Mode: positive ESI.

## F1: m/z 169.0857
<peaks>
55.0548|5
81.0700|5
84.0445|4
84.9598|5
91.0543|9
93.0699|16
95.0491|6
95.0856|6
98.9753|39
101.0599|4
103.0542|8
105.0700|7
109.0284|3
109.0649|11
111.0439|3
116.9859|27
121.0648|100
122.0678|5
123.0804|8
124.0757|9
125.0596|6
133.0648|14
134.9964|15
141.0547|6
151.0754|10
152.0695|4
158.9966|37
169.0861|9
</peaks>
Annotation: Likely formula C9H12O3 ([M+H]+, ion C9H13O3+). RT = 70 s.
Peak formulas, by exact mass: m/z 169.0861 C9H13O3+ (precursor); m/z 151.0754 C9H11O2+; m/z 141.0547 C7H9O3+; m/z 133.0648 C9H9O+; m/z 125.0596 C7H9O2+; m/z 123.0804 C8H11O+; m/z 121.0648 C8H9O+; m/z 109.0649 C7H9O+; m/z 105.0700 C8H9+; m/z 103.0542 C8H7+; m/z 101.0599 C5H9O2+; m/z 95.0856 C7H11+; m/z 95.0491 C6H7O+; m/z 93.0699 C7H9+; m/z 91.0543 C7H7+; m/z 81.0700 C6H9+; m/z 55.0548 C4H7+

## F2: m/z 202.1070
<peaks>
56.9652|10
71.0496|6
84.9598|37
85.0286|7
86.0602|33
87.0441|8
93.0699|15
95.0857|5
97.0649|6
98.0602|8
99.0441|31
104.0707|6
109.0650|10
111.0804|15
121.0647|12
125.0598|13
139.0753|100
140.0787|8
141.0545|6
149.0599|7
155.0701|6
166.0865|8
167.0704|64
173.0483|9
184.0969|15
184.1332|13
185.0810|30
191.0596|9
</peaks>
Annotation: The ion is C9H16NO4+. RT = 48 s.
Peak formulas, by exact mass: m/z 185.0810 C9H13O4+; m/z 184.0969 C9H14NO3+; m/z 167.0704 C9H11O3+; m/z 166.0865 C9H12NO2+; m/z 155.0701 C8H11O3+; m/z 149.0599 C9H9O2+; m/z 141.0545 C7H9O3+; m/z 139.0753 C8H11O2+; m/z 125.0598 C7H9O2+; m/z 121.0647 C8H9O+; m/z 111.0804 C7H11O+; m/z 109.0650 C7H9O+; m/z 99.0441 C5H7O2+; m/z 97.0649 C6H9O+; m/z 95.0857 C7H11+; m/z 93.0699 C7H9+; m/z 87.0441 C4H7O2+; m/z 85.0286 C4H5O2+; m/z 71.0496 C4H7O+

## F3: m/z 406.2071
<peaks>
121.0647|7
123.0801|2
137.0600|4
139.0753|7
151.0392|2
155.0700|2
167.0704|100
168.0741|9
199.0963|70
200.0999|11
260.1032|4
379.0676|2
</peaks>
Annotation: No annotation. RT = 72 s

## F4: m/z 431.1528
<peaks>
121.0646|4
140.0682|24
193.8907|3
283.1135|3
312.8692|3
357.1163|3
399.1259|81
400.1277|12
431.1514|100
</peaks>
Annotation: Unassigned. RT = 87 s

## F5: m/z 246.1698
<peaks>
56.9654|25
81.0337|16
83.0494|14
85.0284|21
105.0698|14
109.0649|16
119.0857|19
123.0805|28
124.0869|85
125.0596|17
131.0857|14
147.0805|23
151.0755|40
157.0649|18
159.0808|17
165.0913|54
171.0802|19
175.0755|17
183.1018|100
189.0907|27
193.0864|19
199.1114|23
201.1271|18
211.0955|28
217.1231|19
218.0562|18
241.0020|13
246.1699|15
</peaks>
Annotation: The ion is C12H24NO4+. RT = 93 s.
Peak formulas, by exact mass: m/z 246.1699 C12H24NO4+ (precursor); m/z 183.1018 C10H15O3+; m/z 165.0913 C10H13O2+; m/z 151.0755 C9H11O2+; m/z 147.0805 C10H11O+; m/z 131.0857 C10H11+; m/z 125.0596 C7H9O2+; m/z 123.0805 C8H11O+; m/z 119.0857 C9H11+; m/z 109.0649 C7H9O+; m/z 105.0698 C8H9+; m/z 85.0284 C4H5O2+; m/z 83.0494 C5H7O+; m/z 81.0337 C5H5O+

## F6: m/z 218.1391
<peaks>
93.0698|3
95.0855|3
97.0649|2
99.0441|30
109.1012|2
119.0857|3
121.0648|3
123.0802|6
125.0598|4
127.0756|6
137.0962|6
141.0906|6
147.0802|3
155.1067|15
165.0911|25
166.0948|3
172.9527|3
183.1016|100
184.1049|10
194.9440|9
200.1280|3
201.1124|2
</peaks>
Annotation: The ion is C10H20NO4+. RT = 88 s.
Peak formulas, by exact mass: m/z 183.1016 C10H15O3+; m/z 165.0911 C10H13O2+; m/z 155.1067 C9H15O2+; m/z 141.0906 C8H13O2+; m/z 137.0962 C9H13O+; m/z 127.0756 C7H11O2+; m/z 125.0598 C7H9O2+; m/z 123.0802 C8H11O+; m/z 99.0441 C5H7O2+

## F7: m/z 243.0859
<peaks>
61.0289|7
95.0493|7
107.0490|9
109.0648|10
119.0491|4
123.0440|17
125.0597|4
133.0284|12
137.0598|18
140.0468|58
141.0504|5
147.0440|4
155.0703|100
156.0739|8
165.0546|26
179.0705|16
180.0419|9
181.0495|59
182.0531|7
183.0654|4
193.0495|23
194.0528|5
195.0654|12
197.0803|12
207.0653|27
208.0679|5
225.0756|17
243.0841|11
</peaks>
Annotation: Likely formula C11H14O6 ([M+H]+, ion C11H15O6+). Class: Organooxygen compounds. RT = 77 s.
Peak formulas, by exact mass: m/z 243.0841 C11H15O6+ (precursor); m/z 225.0756 C11H13O5+; m/z 207.0653 C11H11O4+; m/z 197.0803 C10H13O4+; m/z 195.0654 C10H11O4+; m/z 193.0495 C10H9O4+; m/z 181.0495 C9H9O4+; m/z 179.0705 C10H11O3+; m/z 165.0546 C9H9O3+; m/z 155.0703 C8H11O3+; m/z 147.0440 C9H7O2+; m/z 140.0468 C7H8O3+•; m/z 137.0598 C8H9O2+; m/z 133.0284 C8H5O2+; m/z 123.0440 C7H7O2+; m/z 119.0491 C8H7O+; m/z 109.0648 C7H9O+; m/z 107.0490 C7H7O+; m/z 95.0493 C6H7O+; m/z 61.0289 C2H5O2+
Structure candidates for C11H14O6 [M+H]+, most likely first: 2,3-dihydroxy-1-(4-hydroxy-3,5-dimethoxyphenyl)propan-1-one, COc1cc(C(=O)C(O)CO)cc(OC)c1O 0.48; methyl 2-hydroxy-2-(4-hydroxy-3,5-dimethoxyphenyl)acetate, COC(=O)C(O)c1cc(OC)c(O)c(OC)c1 0.04; none of these 0.48

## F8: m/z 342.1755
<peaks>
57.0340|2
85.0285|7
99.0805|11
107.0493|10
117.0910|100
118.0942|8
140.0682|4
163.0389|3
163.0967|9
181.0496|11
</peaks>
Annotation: Likely formula C13H24O9 ([M+NH4]+, ion C13H28NO9+). RT = 65 s.
Peak formulas, by exact mass: m/z 181.0496 C9H9O4+; m/z 163.0967 C7H15O4+; m/z 117.0910 C6H13O2+; m/z 107.0493 C7H7O+; m/z 99.0805 C6H11O+; m/z 85.0285 C4H5O2+

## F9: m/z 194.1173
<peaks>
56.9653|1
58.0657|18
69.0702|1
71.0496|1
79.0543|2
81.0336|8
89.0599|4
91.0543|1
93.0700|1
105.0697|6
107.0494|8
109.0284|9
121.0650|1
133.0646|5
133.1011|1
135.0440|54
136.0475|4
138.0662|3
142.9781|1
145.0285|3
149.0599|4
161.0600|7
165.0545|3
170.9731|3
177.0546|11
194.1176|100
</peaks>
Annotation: The ion is C11H16NO2+. RT = 60 s.
Peak formulas, by exact mass: m/z 194.1176 C11H16NO2+ (precursor); m/z 149.0599 C9H9O2+; m/z 135.0440 C8H7O2+; m/z 133.0646 C9H9O+; m/z 109.0284 C6H5O2+; m/z 107.0494 C7H7O+; m/z 105.0697 C8H9+; m/z 81.0336 C5H5O+; m/z 79.0543 C6H7+; m/z 58.0657 C3H8N+
Structure candidates for C11H16NO2 [M]+, most likely first: (4-carboxyphenyl)methyl-trimethylazanium, C[N+](C)(C)Cc1ccc(C(=O)O)cc1 0.30; (3-carboxyphenyl)methyl-trimethylazanium, C[N+](C)(C)Cc1cccc(C(=O)O)c1 0.04; none of these 0.66

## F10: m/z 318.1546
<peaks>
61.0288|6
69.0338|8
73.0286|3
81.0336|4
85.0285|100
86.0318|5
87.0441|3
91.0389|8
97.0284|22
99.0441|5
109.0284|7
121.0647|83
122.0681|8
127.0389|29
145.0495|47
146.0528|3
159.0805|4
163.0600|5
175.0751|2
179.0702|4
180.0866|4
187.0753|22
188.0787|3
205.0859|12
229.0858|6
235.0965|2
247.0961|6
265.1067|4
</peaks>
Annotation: Putatively Salidroside (C14H20O7, [M+NH4]+): OCC1OC(OCCc2ccc(O)cc2)C(O)C(O)C1O The spectrum does not separate it from 2-[4-(2-hydroxyethyl)phenoxy]-6-(hydroxymethyl)oxane-3,4,5-triol (OCCc1ccc(OC2OC(CO)C(O)C(O)C2O)cc1). RT = 67 s.
Peak formulas, by exact mass: m/z 247.0961 C14H15O4+; m/z 235.0965 C13H15O4+; m/z 229.0858 C14H13O3+; m/z 205.0859 C12H13O3+; m/z 187.0753 C12H11O2+; m/z 175.0751 C11H11O2+; m/z 163.0600 C6H11O5+; m/z 159.0805 C11H11O+; m/z 145.0495 C6H9O4+; m/z 127.0389 C6H7O3+; m/z 121.0647 C8H9O+; m/z 109.0284 C6H5O2+; m/z 99.0441 C5H7O2+; m/z 97.0284 C5H5O2+; m/z 91.0389 C3H7O3+; m/z 87.0441 C4H7O2+; m/z 85.0285 C4H5O2+; m/z 81.0336 C5H5O+; m/z 73.0286 C3H5O2+; m/z 69.0338 C4H5O+; m/z 61.0288 C2H5O2+

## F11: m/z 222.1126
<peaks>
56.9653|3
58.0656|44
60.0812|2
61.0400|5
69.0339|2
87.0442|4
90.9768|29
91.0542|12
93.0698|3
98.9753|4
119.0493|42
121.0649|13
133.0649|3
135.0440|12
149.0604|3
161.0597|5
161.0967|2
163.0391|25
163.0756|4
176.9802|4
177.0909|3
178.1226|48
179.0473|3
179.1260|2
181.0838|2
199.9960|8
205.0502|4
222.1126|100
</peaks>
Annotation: The ion is C12H16NO3+. RT = 74 s.
Peak formulas, by exact mass: m/z 222.1126 C12H16NO3+ (precursor); m/z 178.1226 C11H16NO+; m/z 177.0909 C11H13O2+; m/z 163.0756 C10H11O2+; m/z 163.0391 C9H7O3+; m/z 161.0967 C11H13O+; m/z 161.0597 C10H9O2+; m/z 149.0604 C9H9O2+; m/z 135.0440 C8H7O2+; m/z 133.0649 C9H9O+; m/z 121.0649 C8H9O+; m/z 119.0493 C8H7O+; m/z 93.0698 C7H9+; m/z 91.0542 C7H7+; m/z 87.0442 C4H7O2+; m/z 69.0339 C4H5O+; m/z 60.0812 C3H10N+; m/z 58.0656 C3H8N+
Structure candidates for C12H16NO3 [M]+, most likely first: C[N+](C)(C)CC(=O)c1ccc(C(=O)O)cc1 (in silico) 0.09; C[N+](C)(C)C(C(=O)O)C(=O)c1ccccc1 (in silico) 0.07; none of these 0.84

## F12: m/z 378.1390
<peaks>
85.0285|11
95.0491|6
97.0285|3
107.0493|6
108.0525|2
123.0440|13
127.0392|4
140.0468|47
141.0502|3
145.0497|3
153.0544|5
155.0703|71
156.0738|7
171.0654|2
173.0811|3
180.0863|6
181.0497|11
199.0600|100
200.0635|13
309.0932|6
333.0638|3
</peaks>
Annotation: [M+NH4]+ of C15H20O10: Glucosyringic acid, COc1cc(C(=O)O)cc(OC)c1OC1OC(CO)C(O)C(O)C1O, or an isomer much like it. RT = 55 s.
Peak formulas, by exact mass: m/z 199.0600 C9H11O5+; m/z 181.0497 C9H9O4+; m/z 180.0863 C6H14NO5+; m/z 155.0703 C8H11O3+; m/z 153.0544 C8H9O3+; m/z 140.0468 C7H8O3+•; m/z 123.0440 C7H7O2+; m/z 107.0493 C7H7O+; m/z 95.0491 C6H7O+; m/z 85.0285 C4H5O2+
Structure candidates for C15H20O10 [M+NH4]+, most likely first: Glucosyringic acid, COc1cc(C(=O)O)cc(OC)c1OC1OC(CO)C(O)C(O)C1O 0.40; Benzoic acid + 1O, 2MeO, O-Hex, COc1cc(C(=O)OC2OC(CO)C(O)C(O)C2O)cc(OC)c1O 0.12; none of these 0.48

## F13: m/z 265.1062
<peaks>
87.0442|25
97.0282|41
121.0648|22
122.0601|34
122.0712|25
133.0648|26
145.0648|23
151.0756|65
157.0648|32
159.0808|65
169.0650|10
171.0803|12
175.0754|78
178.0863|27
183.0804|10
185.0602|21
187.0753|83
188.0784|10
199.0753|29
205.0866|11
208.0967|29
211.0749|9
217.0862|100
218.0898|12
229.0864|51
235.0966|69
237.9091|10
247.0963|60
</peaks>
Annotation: The ion is C14H17O5+. RT = 67 s.
Peak formulas, by exact mass: m/z 247.0963 C14H15O4+; m/z 235.0966 C13H15O4+; m/z 229.0864 C14H13O3+; m/z 217.0862 C13H13O3+; m/z 211.0749 C14H11O2+; m/z 205.0866 C12H13O3+; m/z 199.0753 C13H11O2+; m/z 187.0753 C12H11O2+; m/z 185.0602 C12H9O2+; m/z 183.0804 C13H11O+; m/z 175.0754 C11H11O2+; m/z 171.0803 C12H11O+; m/z 169.0650 C12H9O+; m/z 159.0808 C11H11O+; m/z 157.0648 C11H9O+; m/z 151.0756 C9H11O2+; m/z 145.0648 C10H9O+; m/z 133.0648 C9H9O+; m/z 121.0648 C8H9O+; m/z 97.0282 C5H5O2+; m/z 87.0442 C4H7O2+

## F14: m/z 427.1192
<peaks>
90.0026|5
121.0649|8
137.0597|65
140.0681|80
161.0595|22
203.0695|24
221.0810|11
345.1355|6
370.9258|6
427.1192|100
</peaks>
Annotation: Unknown. RT = 68 s

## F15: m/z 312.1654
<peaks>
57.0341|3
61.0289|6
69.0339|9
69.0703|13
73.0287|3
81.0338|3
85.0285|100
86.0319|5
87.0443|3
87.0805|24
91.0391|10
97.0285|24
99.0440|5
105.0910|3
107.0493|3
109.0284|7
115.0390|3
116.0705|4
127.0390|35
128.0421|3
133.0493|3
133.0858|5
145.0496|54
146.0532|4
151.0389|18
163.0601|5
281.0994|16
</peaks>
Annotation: Likely formula C12H22O8 ([M+NH4]+, ion C12H26NO8+). RT = 90 s.
Peak formulas, by exact mass: m/z 163.0601 C6H11O5+; m/z 151.0389 C8H7O3+; m/z 145.0496 C6H9O4+; m/z 133.0858 C6H13O3+; m/z 127.0390 C6H7O3+; m/z 109.0284 C6H5O2+; m/z 99.0440 C5H7O2+; m/z 97.0285 C5H5O2+; m/z 91.0391 C3H7O3+; m/z 87.0805 C5H11O+; m/z 85.0285 C4H5O2+; m/z 69.0703 C5H9+; m/z 69.0339 C4H5O+; m/z 61.0289 C2H5O2+

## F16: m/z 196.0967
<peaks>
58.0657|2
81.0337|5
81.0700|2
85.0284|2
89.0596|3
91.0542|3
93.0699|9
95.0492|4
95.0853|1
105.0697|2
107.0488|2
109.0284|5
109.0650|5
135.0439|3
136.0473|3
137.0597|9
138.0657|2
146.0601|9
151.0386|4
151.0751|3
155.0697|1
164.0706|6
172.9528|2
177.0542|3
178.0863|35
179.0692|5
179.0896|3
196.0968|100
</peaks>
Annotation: The ion is C10H14NO3+. RT = 73 s.
Peak formulas, by exact mass: m/z 196.0968 C10H14NO3+ (precursor); m/z 178.0863 C10H12NO2+; m/z 164.0706 C9H10NO2+; m/z 151.0751 C9H11O2+; m/z 151.0386 C8H7O3+; m/z 137.0597 C8H9O2+; m/z 135.0439 C8H7O2+; m/z 109.0650 C7H9O+; m/z 109.0284 C6H5O2+; m/z 107.0488 C7H7O+; m/z 105.0697 C8H9+; m/z 95.0492 C6H7O+; m/z 93.0699 C7H9+; m/z 91.0542 C7H7+; m/z 89.0596 C4H9O2+; m/z 85.0284 C4H5O2+; m/z 81.0700 C6H9+; m/z 81.0337 C5H5O+

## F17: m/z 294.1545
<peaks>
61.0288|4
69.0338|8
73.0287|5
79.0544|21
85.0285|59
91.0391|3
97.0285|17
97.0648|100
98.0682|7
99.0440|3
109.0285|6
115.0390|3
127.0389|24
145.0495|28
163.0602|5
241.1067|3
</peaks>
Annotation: Likely formula C12H20O7 ([M+NH4]+, ion C12H24NO7+). RT = 40 s.
Peak formulas, by exact mass: m/z 163.0602 C6H11O5+; m/z 145.0495 C6H9O4+; m/z 127.0389 C6H7O3+; m/z 109.0285 C6H5O2+; m/z 97.0648 C6H9O+; m/z 97.0285 C5H5O2+; m/z 85.0285 C4H5O2+; m/z 79.0544 C6H7+; m/z 73.0287 C3H5O2+; m/z 69.0338 C4H5O+
Structure candidates for C12H20O7 [M+NH4]+, most likely first: O=C1CCC(OC2OC(CO)C(O)C(O)C2O)CC1 0.07; OCC1OC(OC2CC=CCC2O)C(O)C(O)C1O (in silico) 0.06; none of these 0.87

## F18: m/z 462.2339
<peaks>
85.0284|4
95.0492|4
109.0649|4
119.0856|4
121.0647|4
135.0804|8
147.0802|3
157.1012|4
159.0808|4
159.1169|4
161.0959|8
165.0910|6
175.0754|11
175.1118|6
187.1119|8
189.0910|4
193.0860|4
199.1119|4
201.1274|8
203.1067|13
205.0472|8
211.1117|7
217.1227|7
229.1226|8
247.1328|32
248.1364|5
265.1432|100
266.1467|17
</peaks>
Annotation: Likely formula C21H32O10 ([M+NH4]+, ion C21H36NO10+). Class: Prenol lipids. RT = 94 s.
Peak formulas, by exact mass: m/z 265.1432 C15H21O4+; m/z 247.1328 C15H19O3+; m/z 229.1226 C15H17O2+; m/z 217.1227 C14H17O2+; m/z 211.1117 C15H15O+; m/z 203.1067 C13H15O2+; m/z 201.1274 C14H17O+; m/z 199.1119 C14H15O+; m/z 193.0860 C11H13O3+; m/z 189.0910 C12H13O2+; m/z 187.1119 C13H15O+; m/z 175.1118 C12H15O+; m/z 175.0754 C11H11O2+; m/z 165.0910 C10H13O2+; m/z 161.0959 C11H13O+; m/z 159.1169 C12H15+; m/z 135.0804 C9H11O+
Structure candidates for C21H32O10 [M+NH4]+, most likely first: dihydrophaseic acid 4-O-glucoside, CC(C=CC1(O)C2(C)COC1(C)CC(OC1OC(CO)C(O)C(O)C1O)C2)=CC(=O)O 0.28; CC1C2(OC3OC(CO)C(O)C(O)C3O)CC34CC(=O)OC3(CC(O)C4C)C1(C)CO2 0.05; none of these 0.67

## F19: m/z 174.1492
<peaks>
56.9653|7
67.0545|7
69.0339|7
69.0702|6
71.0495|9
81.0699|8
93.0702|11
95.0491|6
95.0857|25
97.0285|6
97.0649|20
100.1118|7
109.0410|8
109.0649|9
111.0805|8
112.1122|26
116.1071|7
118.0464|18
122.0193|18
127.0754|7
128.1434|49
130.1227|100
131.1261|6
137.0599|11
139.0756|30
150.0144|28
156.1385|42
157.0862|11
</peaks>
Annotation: Likely formula C9H19NO2 ([M+H]+, ion C9H20NO2+). RT = 63 s.
Peak formulas, by exact mass: m/z 156.1385 C9H18NO+; m/z 130.1227 C7H16NO+; m/z 128.1434 C8H18N+; m/z 116.1071 C6H14NO+; m/z 112.1122 C7H14N+; m/z 111.0805 C7H11O+; m/z 100.1118 C6H14N+; m/z 97.0649 C6H9O+; m/z 95.0857 C7H11+; m/z 95.0491 C6H7O+; m/z 93.0702 C7H9+; m/z 81.0699 C6H9+; m/z 71.0495 C4H7O+; m/z 69.0702 C5H9+; m/z 69.0339 C4H5O+; m/z 67.0545 C5H7+

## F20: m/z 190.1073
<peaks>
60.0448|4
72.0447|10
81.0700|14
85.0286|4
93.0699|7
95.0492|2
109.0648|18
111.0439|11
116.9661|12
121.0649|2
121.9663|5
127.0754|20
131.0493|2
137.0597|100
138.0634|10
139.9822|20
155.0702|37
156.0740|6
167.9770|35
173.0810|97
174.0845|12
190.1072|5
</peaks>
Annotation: The ion is C8H16NO4+. RT = 79 s.
Peak formulas, by exact mass: m/z 190.1072 C8H16NO4+ (precursor); m/z 173.0810 C8H13O4+; m/z 155.0702 C8H11O3+; m/z 137.0597 C8H9O2+; m/z 127.0754 C7H11O2+; m/z 111.0439 C6H7O2+; m/z 109.0648 C7H9O+; m/z 93.0699 C7H9+; m/z 85.0286 C4H5O2+; m/z 81.0700 C6H9+

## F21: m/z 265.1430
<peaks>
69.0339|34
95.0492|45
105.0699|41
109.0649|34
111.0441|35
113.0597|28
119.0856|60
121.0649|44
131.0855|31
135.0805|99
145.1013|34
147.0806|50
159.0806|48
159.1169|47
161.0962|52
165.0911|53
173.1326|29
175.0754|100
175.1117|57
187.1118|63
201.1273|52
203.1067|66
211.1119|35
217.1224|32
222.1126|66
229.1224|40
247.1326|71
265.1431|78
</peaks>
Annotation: The ion is C15H21O4+. RT = 93 s.
Peak formulas, by exact mass: m/z 265.1431 C15H21O4+ (precursor); m/z 247.1326 C15H19O3+; m/z 229.1224 C15H17O2+; m/z 217.1224 C14H17O2+; m/z 211.1119 C15H15O+; m/z 203.1067 C13H15O2+; m/z 201.1273 C14H17O+; m/z 187.1118 C13H15O+; m/z 175.1117 C12H15O+; m/z 175.0754 C11H11O2+; m/z 173.1326 C13H17+; m/z 165.0911 C10H13O2+; m/z 161.0962 C11H13O+; m/z 159.1169 C12H15+; m/z 159.0806 C11H11O+; m/z 147.0806 C10H11O+; m/z 145.1013 C11H13+; m/z 135.0805 C9H11O+; m/z 131.0855 C10H11+; m/z 121.0649 C8H9O+; m/z 119.0856 C9H11+; m/z 113.0597 C6H9O2+; m/z 111.0441 C6H7O2+; m/z 109.0649 C7H9O+; m/z 105.0699 C8H9+; m/z 95.0492 C6H7O+; m/z 69.0339 C4H5O+

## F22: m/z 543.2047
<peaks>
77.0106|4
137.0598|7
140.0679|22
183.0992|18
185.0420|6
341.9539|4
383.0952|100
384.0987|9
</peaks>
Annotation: No annotation. RT = 61 s

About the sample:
Organism or sample type: Mus musculus
Instrument: Q Exactive
Preparation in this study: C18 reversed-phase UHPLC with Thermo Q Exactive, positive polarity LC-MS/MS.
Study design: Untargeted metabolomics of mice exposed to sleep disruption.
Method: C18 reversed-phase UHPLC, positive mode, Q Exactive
Strain: C57BL/6N
Treatment: sleep disruption (group not specified)
Study: ONR MouseStudy
Keywords: Sleep disruption
